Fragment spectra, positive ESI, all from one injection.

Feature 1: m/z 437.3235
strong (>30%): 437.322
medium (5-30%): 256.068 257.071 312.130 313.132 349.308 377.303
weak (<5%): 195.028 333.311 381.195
C24H46NaO5+; most likely C24H46O5 as [M+Na]+. No structure assigned. Retention 487 s.
Peaks:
349.308 C21H42NaO2+ (C3H4O3 lost)
377.303 C22H42NaO3+ (C2H4O2 lost)
437.322 precursor

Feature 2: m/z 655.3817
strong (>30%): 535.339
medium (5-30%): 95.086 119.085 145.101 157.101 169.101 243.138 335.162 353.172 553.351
C36H56NaO9+; most likely C36H56O9 as [M+Na]+. No structure assigned. Likely class: Prenol lipids. Retention 464 s.
Peaks:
95.086 C7H11+
119.085 C9H11+
145.101 C11H13+
157.101 C12H13+
169.101 C13H13+
243.138 C16H19O2+
335.162 C20H24NaO3+
353.172 C20H26NaO4+
535.339 C32H48NaO5+

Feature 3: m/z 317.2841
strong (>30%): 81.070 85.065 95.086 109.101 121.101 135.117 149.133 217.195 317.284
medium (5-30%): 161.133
The ion is C22H37O+. Retention 471 s.
Possible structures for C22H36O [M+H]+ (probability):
10% CC(=O)C1(C)CCC2C3CCC4CCCCC4(C)C3CCC21C
8% CCC1CCC2C3CCC4CC(=O)C(C)CC4(C)C3CCC12C
82% not listed
Peaks:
81.070 C6H9+
85.065 C5H9O+
95.086 C7H11+
109.101 C8H13+
149.133 C11H17+
161.133 C12H17+
217.195 C16H25+
317.284 precursor

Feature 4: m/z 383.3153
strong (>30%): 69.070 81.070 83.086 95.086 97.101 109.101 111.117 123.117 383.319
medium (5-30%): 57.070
The ion is C23H43O4+. Retention 467 s.
Peaks:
57.070 C4H9+
69.070 C5H9+
81.070 C6H9+
83.086 C6H11+
95.086 C7H11+
97.101 C7H13+
109.101 C8H13+
111.117 C8H15+
383.319 precursor

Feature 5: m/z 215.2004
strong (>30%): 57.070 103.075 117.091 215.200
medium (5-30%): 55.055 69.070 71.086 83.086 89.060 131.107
C13H27O2+; most likely C13H26O2 as [M+H]+. No structure assigned. Retention 480 s.
Possible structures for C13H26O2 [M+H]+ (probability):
36% Methyl laurate, CCCCCCCCCCCC(=O)OC
64% not listed
Peaks:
55.055 C4H7+
57.070 C4H9+
69.070 C5H9+
71.086 C5H11+
83.086 C6H11+
103.075 C5H11O2+
117.091 C6H13O2+ (C7H14 lost)
131.107 C7H15O2+ (C6H12 lost)
215.200 precursor

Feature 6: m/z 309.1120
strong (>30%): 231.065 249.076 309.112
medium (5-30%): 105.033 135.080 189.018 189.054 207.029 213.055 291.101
C19H17O4+; most likely C19H16O4 as [M+H]+. No structure assigned. Retention 498 s.
Peaks:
105.033 C7H5O+
135.080 C9H11O+
189.054 C11H9O3+
213.055 C13H9O3+ (C6H8O lost)
231.065 C13H11O4+ (C6H6 lost)
291.101 C19H15O3+ (H2O lost)
309.112 precursor

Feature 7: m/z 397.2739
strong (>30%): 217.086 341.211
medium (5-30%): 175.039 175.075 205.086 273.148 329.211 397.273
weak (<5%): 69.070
The ion is C26H37O3+. Retention 473 s.
Peaks:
69.070 C5H9+
175.039 C10H7O3+
175.075 C11H11O2+
205.086 C12H13O3+
217.086 C13H13O3+
273.148 C17H21O3+
329.211 C21H29O3+ (C5H8 lost)
341.211 C22H29O3+ (C4H8 lost)
397.273 precursor

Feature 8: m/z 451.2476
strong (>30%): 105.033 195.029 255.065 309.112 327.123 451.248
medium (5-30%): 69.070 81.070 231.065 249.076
Ion formula probably C28H35O5+. Likely class: Benzene and substituted derivatives. Retention 482 s.
Peaks:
69.070 C5H9+
81.070 C6H9+
105.033 C7H5O+
195.029 C9H7O5+
231.065 C13H11O4+
249.076 C13H13O5+
255.065 C15H11O4+
309.112 C19H17O4+
327.123 C19H19O5+
451.248 precursor

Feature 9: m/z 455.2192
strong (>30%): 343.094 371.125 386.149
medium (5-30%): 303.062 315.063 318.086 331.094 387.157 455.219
C28H32NaO4+; most likely C28H32O4 as [M+Na]+. No structure assigned. Retention 498 s.
Possible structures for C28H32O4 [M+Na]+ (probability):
46% CC(C)=CCC1(CC=C(C)C)C(O)=C(C(=O)c2ccccc2)C(=O)C2=C1OC(C)(C)C=C2
3% CC(C)=CCOc1cccc2c(=O)c3c(OCC=C(C)C)c(CC=C(C)C)ccc3oc12
51% not listed
Peaks:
303.062 C17H12NaO4+
315.063 C18H12NaO4+
331.094 C19H16NaO4+
343.094 C20H16NaO4+
371.125 C22H20NaO4+ (C6H12 lost)
386.149 C23H23NaO4+•
387.157 C23H24NaO4+ (C5H8 lost)
455.219 precursor

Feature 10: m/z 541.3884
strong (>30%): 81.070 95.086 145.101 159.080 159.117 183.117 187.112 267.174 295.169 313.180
Ion formula probably C34H53O5+. Likely class: Prenol lipids. Retention 498 s.
Peaks:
81.070 C6H9+
95.086 C7H11+
145.101 C11H13+
159.080 C11H11O+
159.117 C12H15+
183.117 C14H15+
187.112 C13H15O+
267.174 C19H23O+
295.169 C20H23O2+
313.180 C20H25O3+

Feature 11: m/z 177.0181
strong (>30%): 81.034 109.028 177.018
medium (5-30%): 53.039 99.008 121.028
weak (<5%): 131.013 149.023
The ion is C9H5O4+. Retention 479 s.
Peaks:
121.028 C7H5O2+ (C2O2 lost)
149.023 C8H5O3+ (CO lost)
177.018 precursor

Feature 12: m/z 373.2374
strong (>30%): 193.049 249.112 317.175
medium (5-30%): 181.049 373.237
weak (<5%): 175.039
The ion is C23H33O4+. Retention 477 s.
Peaks:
175.039 C10H7O3+
181.049 C9H9O4+
193.049 C10H9O4+
249.112 C14H17O4+
317.175 C19H25O4+ (C4H8 lost)
373.237 precursor

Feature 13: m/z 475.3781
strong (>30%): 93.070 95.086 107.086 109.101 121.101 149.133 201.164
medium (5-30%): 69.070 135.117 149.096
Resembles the [M+H]+ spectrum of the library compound (CC(C(O)C=CC(C)(C)O)C1CCC2(C)C3C(=O)C=C4C(CCC(O)C4(C)C)C3(C)CCC12C, m/z 473.3625); the precursor differs by +H2. Likely C30H50O4, observed as [M+H]+. The formula is firmer than the structure. Retention 468 s.
Peaks:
69.070 C5H9+
93.070 C7H9+
95.086 C7H11+
107.086 C8H11+
109.101 C8H13+
149.096 C10H13O+
149.133 C11H17+
201.164 C15H21+

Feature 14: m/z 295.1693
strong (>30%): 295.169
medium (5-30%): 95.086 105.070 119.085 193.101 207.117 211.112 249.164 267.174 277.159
The ion is C20H23O2+. Retention 463 s.
Peaks:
95.086 C7H11+
105.070 C8H9+
119.085 C9H11+
193.101 C15H13+
207.117 C16H15+ (C4H8O2 lost)
211.112 C15H15O+ (C5H8O lost)
249.164 C19H21+ (CH2O2 lost)
267.174 C19H23O+ (CO lost)
277.159 C20H21O+ (H2O lost)
295.169 precursor

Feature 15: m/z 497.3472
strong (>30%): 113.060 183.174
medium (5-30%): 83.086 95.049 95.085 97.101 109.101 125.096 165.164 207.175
The ion is C28H49O7+. Retention 493 s.
Peaks:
83.086 C6H11+
95.049 C6H7O+
95.085 C7H11+
97.101 C7H13+
109.101 C8H13+
113.060 C6H9O2+
125.096 C8H13O+
165.164 C12H21+
183.174 C12H23O+
207.175 C14H23O+

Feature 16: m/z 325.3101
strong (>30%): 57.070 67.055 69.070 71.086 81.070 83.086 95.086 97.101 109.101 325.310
The ion is C21H41O2+. Retention 494 s.
Peaks:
57.070 C4H9+
67.055 C5H7+
69.070 C5H9+
71.086 C5H11+
81.070 C6H9+
83.086 C6H11+
95.086 C7H11+
97.101 C7H13+
109.101 C8H13+
325.310 precursor

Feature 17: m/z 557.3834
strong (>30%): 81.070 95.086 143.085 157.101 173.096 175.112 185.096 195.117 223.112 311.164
Ion formula probably C34H53O6+. Retention 473 s.
Peaks:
81.070 C6H9+
95.086 C7H11+
143.085 C11H11+
157.101 C12H13+
173.096 C12H13O+
175.112 C12H15O+
185.096 C13H13O+
195.117 C15H15+
223.112 C16H15O+
311.164 C20H23O3+

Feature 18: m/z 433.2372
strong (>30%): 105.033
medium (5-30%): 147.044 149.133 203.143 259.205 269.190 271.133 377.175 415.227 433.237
The ion is C28H33O4+. Retention 463 s.
Peaks:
105.033 C7H5O+
147.044 C9H7O2+
149.133 C11H17+
203.143 C14H19O+
259.205 C18H27O+
269.190 C19H25O+
271.133 C17H19O3+
377.175 C24H25O4+ (C4H8 lost)
415.227 C28H31O3+ (H2O lost)
433.237 precursor

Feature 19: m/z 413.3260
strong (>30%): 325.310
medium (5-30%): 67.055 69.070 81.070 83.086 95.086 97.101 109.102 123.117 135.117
Ion formula probably C24H45O5+. Retention 495 s.
Peaks:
67.055 C5H7+
69.070 C5H9+
81.070 C6H9+
83.086 C6H11+
95.086 C7H11+
97.101 C7H13+
109.102 C8H13+
325.310 C21H41O2+ (C3H4O3 lost)

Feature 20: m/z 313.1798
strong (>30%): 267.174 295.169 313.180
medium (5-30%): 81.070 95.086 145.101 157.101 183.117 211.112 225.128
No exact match. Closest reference: 7-hydroxy-1,4a-dimethyl-9-oxo-7-propan-2-yl-2,3,4,4b,5,6,10,10a-octahydrophenanthrene-1-carboxylic acid, CC(C)C1(O)C=C2C(=O)CC3C(C)(C(=O)O)CCCC3(C)C2CC1 ([M+H-H2O]+ 317.2111), shifted by -4.0313 (-H4). Ion formula C20H25O3+. The link is tentative. Retention 463 s.
Peaks:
81.070 C6H9+
95.086 C7H11+
145.101 C11H13+
157.101 C12H13+
183.117 C14H15+
211.112 C15H15O+
267.174 C19H23O+ (CH2O2 lost)
295.169 C20H23O2+ (H2O lost)
313.180 precursor

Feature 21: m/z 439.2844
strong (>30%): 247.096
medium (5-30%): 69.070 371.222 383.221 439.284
C28H39O4+; most likely C28H38O4 as [M+H]+. No structure assigned. Retention 474 s.
Peaks:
69.070 C5H9+
247.096 C14H15O4+
371.222 C23H31O4+ (C5H8 lost)
383.221 C24H31O4+ (C4H8 lost)
439.284 precursor

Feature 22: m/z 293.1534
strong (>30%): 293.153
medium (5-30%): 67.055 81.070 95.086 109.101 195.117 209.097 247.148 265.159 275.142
The ion is C20H21O2+. Retention 484 s.
Peaks:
67.055 C5H7+
81.070 C6H9+
95.086 C7H11+
109.101 C8H13+
195.117 C15H15+ (C5H6O2 lost)
247.148 C19H19+ (CH2O2 lost)
265.159 C19H21O+ (CO lost)
275.142 C20H19O+ (H2O lost)
293.153 precursor

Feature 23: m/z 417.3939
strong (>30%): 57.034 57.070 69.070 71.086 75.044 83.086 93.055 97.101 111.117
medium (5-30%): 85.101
C25H53O4+; most likely C25H52O4 as [M+H]+. No structure assigned. Retention 495 s.
Possible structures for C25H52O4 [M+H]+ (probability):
20% 3-[(2R)-2-hydroxydocosoxy]propane-1,2-diol, CCCCCCCCCCCCCCCCCCCCC(O)COCC(O)CO
80% not listed
Peaks:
57.034 C3H5O+
57.070 C4H9+
69.070 C5H9+
71.086 C5H11+
75.044 C3H7O2+
83.086 C6H11+
85.101 C6H13+
93.055 C3H9O3+
97.101 C7H13+
111.117 C8H15+

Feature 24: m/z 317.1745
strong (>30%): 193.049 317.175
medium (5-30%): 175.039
The ion is C19H25O4+. Retention 478 s.
Peaks:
175.039 C10H7O3+
193.049 C10H9O4+
317.175 precursor

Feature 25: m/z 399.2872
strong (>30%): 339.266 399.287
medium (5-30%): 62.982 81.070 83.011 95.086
C24H40NaO3+; most likely C24H40O3 as [M+Na]+. No structure assigned. Retention 469 s.
Possible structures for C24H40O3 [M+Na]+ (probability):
7% CC(=O)OC1CCC2(C)C3CCC4C(C)(C)C(O)CCC4(C)C3CCC12C
3% CC(=O)OC1CCC2(C)C(CCC3C2CCC2(C)C3CCC2C(C)(C)O)C1
90% not listed
Peaks:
81.070 C6H9+
83.011 C2H4NaO2+
95.086 C7H11+
339.266 C22H36NaO+ (C2H4O2 lost)
399.287 precursor

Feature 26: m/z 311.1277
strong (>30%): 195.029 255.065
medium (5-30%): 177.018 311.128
Unassigned. Retention 476 s.

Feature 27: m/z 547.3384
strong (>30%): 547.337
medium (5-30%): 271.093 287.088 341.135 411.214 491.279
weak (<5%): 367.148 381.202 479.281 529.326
Unassigned. Retention 472 s.

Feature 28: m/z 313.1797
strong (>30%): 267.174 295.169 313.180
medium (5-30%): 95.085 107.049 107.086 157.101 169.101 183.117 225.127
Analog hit: 7-hydroxy-1,4a-dimethyl-9-oxo-7-propan-2-yl-2,3,4,4b,5,6,10,10a-octahydrophenanthrene-1-carboxylic acid | CC(C)C1(O)C=C2C(=O)CC3C(C)(C(=O)O)CCCC3(C)C2CC1 | [M+H-H2O]+ | delta -4.0313 | -H4. Ion formula C20H25O3+. The link is tentative. Retention 498 s.
Peaks:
95.085 C7H11+
107.086 C8H11+
157.101 C12H13+
169.101 C13H13+
183.117 C14H15+
267.174 C19H23O+ (CH2O2 lost)
295.169 C20H23O2+ (H2O lost)
313.180 precursor

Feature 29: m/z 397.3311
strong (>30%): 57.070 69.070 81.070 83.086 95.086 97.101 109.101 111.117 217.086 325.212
The ion is C24H45O4+. Retention 487 s.
Possible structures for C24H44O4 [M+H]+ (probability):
10% [(E)-20-acetyloxyicos-11-enyl] acetate, CC(=O)OCCCCCCCCC=CCCCCCCCCCCOC(C)=O
90% not listed
Peaks:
57.070 C4H9+
69.070 C5H9+
81.070 C6H9+
83.086 C6H11+
95.086 C7H11+
97.101 C7H13+
109.101 C8H13+
111.117 C8H15+

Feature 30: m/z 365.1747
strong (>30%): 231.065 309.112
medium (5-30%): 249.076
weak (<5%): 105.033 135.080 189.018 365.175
C23H25O4+; most likely C23H24O4 as [M+H]+. No structure assigned. Likely class: Benzene and substituted derivatives. Retention 485 s.
Possible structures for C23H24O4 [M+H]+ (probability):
6% CC(C)=CCc1c(O)c(C(=O)c2ccccc2)c(O)c2c1OC(C)(C)C=C2
6% CC(C)=CCc1c(O)c2c(c(C(=O)c3ccccc3)c1O)OC(C)(C)C=C2
88% not listed
Peaks:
105.033 C7H5O+
135.080 C9H11O+
231.065 C13H11O4+
309.112 C19H17O4+ (C4H8 lost)
365.175 precursor

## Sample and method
Source given for the study: environmental samples
Instrument: Q Exactive
Sample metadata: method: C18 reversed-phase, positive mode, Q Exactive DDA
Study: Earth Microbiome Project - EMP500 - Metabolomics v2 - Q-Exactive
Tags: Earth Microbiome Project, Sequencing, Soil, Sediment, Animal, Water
